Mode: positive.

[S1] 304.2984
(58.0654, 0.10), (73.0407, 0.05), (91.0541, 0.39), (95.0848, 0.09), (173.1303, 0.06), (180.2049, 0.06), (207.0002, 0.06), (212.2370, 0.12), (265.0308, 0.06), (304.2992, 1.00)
[M]+ of C21H38N: Benzododecinium, CCCCCCCCCCCC[N+](C)(C)Cc1ccccc1, or an isomer much like it. Class: Benzene and substituted derivatives. Confidence 0.92. Eluted at 6.3 min.
Peak formulas, by exact mass: 58.0654 C3H8N+; 91.0541 C7H7+; 95.0848 C7H11+; 212.2370 C14H30N+ (C7H8 lost); 304.2992 C21H38N+ precursor
Structure candidates for C21H38N [M]+, most likely first: Benzododecinium, CCCCCCCCCCCC[N+](C)(C)Cc1ccccc1, p=0.92; not listed, p=0.08

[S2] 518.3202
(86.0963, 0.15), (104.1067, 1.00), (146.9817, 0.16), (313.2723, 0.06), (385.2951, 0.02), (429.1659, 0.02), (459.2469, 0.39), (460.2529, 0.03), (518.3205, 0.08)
Lipid LPC 16:0 (C24H50NO7P, [M+Na]+), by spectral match. The spectrum gives chain length, not branching or attachment site. Compound class: lysophosphatidylcholine. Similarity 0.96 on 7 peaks. Eluted at 6.3 min.
Peak formulas, by exact mass: 86.0963 C5H12N+; 104.1067 C5H14NO+; 146.9817 C2H5NaO4P+; 313.2723 C19H37O3+; 459.2469 C21H41NaO7P+ (C3H9N lost); 518.3205 C24H50NNaO7P+ precursor

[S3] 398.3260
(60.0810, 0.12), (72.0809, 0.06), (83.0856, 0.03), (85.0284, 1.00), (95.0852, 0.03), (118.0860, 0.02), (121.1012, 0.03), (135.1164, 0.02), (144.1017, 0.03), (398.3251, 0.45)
Composition C23H44NO4+; not identified further. Class: Fatty Acyls. Confidence 1.00. Eluted at 6.3 min.
Peak formulas, by exact mass: 60.0810 C3H10N+; 72.0809 C4H10N+; 85.0284 C4H5O2+; 398.3251 C23H44NO4+ precursor

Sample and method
Sample origin: Mus musculus
MS platform: Q Exactive
Run details: material: stool; latitude and longitude as deposited: 42.06 N, 87.67 W; extract: methanol-water (1:1); strain: C57BL/6N; treatment: MV; time: necropsy; sleep: ad libitum; method: C18 reverse phase, positive mode, Q Exactive
Title: ONR Primary - Stool
Tags: sleep, GNPS, ONR, Stool, Metabolomics
